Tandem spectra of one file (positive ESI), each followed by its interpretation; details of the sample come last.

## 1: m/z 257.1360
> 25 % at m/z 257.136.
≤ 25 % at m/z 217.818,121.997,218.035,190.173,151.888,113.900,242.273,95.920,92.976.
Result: Unassigned. RT = 1835 s

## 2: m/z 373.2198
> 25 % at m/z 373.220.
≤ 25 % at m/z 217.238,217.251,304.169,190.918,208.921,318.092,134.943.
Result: Unknown. RT = 1847 s

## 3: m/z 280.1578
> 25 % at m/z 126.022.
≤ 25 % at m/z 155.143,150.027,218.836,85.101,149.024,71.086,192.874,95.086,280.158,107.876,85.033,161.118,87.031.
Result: Ion C12H26NO4S+, likely [M+H]+ of C12H25NO4S; structure open. Class: Fatty Acyls. RT = 1856 s.
Peak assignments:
280.158 precursor
161.118 C8H17O3+
155.143 C10H19O+
126.022 C2H8NO3S+
95.086 C7H11+
85.101 C6H13+
71.086 C5H11+

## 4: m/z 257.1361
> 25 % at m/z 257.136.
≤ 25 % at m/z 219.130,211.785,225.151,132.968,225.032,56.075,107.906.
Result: No annotation. RT = 1857 s

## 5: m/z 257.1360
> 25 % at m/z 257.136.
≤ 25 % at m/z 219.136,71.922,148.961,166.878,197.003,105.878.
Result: No confident match or formula. RT = 1879 s

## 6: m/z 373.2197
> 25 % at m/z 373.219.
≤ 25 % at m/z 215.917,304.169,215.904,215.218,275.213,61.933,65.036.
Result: Unknown. RT = 1890 s

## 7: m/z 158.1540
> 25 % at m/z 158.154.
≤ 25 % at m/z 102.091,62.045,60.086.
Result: Ion C9H20NO+, likely [M+H]+ of C9H19NO; structure open. RT = 1894 s.
Peak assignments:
158.154 precursor
102.091 C5H12NO+ loss of C4H8

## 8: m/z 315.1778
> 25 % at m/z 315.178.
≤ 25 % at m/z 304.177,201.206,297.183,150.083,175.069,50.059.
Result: No confident match or formula. RT = 1907 s

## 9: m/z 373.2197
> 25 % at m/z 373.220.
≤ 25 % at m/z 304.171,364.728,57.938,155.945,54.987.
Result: Not annotated. RT = 1912 s

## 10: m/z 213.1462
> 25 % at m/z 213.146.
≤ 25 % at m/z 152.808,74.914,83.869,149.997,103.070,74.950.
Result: Unknown. RT = 1918 s

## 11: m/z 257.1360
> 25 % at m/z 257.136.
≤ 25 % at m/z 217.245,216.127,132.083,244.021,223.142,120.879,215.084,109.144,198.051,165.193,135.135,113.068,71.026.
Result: No confident match or formula. RT = 1922 s

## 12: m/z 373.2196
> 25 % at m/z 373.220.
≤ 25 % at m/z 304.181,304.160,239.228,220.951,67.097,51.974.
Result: No confident match or formula. RT = 1933 s

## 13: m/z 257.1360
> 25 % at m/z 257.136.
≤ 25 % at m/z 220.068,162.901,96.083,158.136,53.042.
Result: Unknown. RT = 1943 s

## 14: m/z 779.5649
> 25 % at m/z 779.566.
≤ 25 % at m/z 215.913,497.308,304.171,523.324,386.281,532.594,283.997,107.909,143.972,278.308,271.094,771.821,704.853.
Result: Not annotated. RT = 1955 s

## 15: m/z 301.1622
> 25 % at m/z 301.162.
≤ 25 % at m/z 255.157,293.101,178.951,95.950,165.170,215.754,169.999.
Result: Unknown. RT = 1981 s

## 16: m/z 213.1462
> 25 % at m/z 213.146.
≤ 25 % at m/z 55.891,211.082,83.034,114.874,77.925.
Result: Not annotated. RT = 1999 s

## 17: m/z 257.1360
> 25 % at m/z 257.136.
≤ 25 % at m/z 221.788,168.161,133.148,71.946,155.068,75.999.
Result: Not annotated. RT = 2006 s

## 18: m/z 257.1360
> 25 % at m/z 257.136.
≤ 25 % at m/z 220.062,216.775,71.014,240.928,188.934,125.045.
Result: Unknown. RT = 2028 s

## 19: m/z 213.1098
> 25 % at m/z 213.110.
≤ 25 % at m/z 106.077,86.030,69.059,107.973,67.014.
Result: Unassigned. RT = 2036 s

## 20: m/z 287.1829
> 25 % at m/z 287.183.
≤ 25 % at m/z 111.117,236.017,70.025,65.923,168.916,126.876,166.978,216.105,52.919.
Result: No annotation. RT = 2070 s

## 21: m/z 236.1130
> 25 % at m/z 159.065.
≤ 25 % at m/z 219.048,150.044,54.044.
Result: The ion is C9H18NO6+. RT = 2080 s.
Peak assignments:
159.065 C7H11O4+ loss of C2H7NO2
Chance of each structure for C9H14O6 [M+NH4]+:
triacetin, CC(=O)OCC(COC(C)=O)OC(C)=O 0.32
not listed 0.68

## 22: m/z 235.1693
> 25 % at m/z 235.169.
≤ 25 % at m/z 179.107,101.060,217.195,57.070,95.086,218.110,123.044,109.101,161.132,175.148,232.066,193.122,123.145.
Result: Ion C15H23O2+, likely [M+H]+ of C15H22O2; structure open. RT = 2101 s.
Peak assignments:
235.169 precursor
193.122 C12H17O2+ loss of C3H6
179.107 C11H15O2+ loss of C4H8
175.148 C13H19+ loss of C2H4O2
161.132 C12H17+ loss of C3H6O2
123.044 C7H7O2+
109.101 C8H13+
101.060 C5H9O2+
95.086 C7H11+
57.070 C4H9+
Chance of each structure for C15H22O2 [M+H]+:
3,5-Ditert-butyl-4-hydroxybenzaldehyde, CC(C)(C)c1cc(C=O)cc(C(C)(C)C)c1O 0.37
3,5-Di-tert-butylsalicylaldehyde, CC(C)(C)c1cc(C=O)c(O)c(C(C)(C)C)c1 0.07
not listed 0.56

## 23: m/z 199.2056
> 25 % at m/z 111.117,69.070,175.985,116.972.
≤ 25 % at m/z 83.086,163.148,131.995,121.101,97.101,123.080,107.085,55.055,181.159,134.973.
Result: Ion C13H27O+, likely [M+H]+ of C13H26O; structure open. RT = 2102 s.
Peak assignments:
111.117 C8H15+ loss of C5H12O
97.101 C7H13+
83.086 C6H11+
69.070 C5H9+
55.055 C4H7+

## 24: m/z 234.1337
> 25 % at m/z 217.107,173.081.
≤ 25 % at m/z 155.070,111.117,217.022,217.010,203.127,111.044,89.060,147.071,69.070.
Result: Lactone G (AA-DEG), O=C1CCCCC(=O)OCCOCCO1 or a close isomer (C10H16O5, [M+NH4]+). RT = 2112 s.
Peak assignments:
217.107 C10H17O5+ loss of NH3
173.081 C8H13O4+ loss of C2H7NO
155.070 C8H11O3+ loss of C2H9NO2
111.117 C8H15+
111.044 C6H7O2+
89.060 C4H9O2+
69.070 C5H9+
Chance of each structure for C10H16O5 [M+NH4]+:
Lactone G (AA-DEG), O=C1CCCCC(=O)OCCOCCO1 0.44
not listed 0.56

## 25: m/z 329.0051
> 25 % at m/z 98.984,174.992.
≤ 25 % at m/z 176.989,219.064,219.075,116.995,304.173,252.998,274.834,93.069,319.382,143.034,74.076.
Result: Not annotated. RT = 2112 s

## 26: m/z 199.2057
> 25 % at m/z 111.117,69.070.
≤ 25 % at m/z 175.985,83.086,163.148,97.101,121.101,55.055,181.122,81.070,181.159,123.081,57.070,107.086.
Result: Ion C13H27O+, likely [M+H]+ of C13H26O; structure open. RT = 2124 s.
Peak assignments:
111.117 C8H15+ loss of C5H12O
97.101 C7H13+
83.086 C6H11+
81.070 C6H9+
69.070 C5H9+
57.070 C4H9+
55.055 C4H7+

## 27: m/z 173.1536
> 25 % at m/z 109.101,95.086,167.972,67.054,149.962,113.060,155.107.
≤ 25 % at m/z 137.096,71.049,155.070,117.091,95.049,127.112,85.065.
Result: Ion C10H21O2+, likely [M+H]+ of C10H20O2; structure open. RT = 2155 s.
Peak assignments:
127.112 C8H15O+ loss of C2H6O
117.091 C6H13O2+ loss of C4H8
109.101 C8H13+ loss of C2H8O2
95.086 C7H11+ loss of C3H10O2
85.065 C5H9O+ loss of C5H12O
71.049 C4H7O+
67.054 C5H7+

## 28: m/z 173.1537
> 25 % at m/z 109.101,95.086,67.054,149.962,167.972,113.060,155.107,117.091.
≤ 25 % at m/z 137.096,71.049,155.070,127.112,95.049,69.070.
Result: Ion C10H21O2+, likely [M+H]+ of C10H20O2; structure open. RT = 2177 s.
Peak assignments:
127.112 C8H15O+ loss of C2H6O
117.091 C6H13O2+ loss of C4H8
109.101 C8H13+ loss of C2H8O2
95.086 C7H11+ loss of C3H10O2
71.049 C4H7O+
69.070 C5H9+
67.054 C5H7+

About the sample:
Listed for the study as a whole: Synechococcus, environmental samples
Acquired on: Q Exactive HF
Preparation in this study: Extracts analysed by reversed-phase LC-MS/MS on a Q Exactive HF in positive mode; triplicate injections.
Method: positive mode LC-MS/MS, Q Exactive HF
Study: DOM Interlab-LCMS 2021 - Lab24
MassIVE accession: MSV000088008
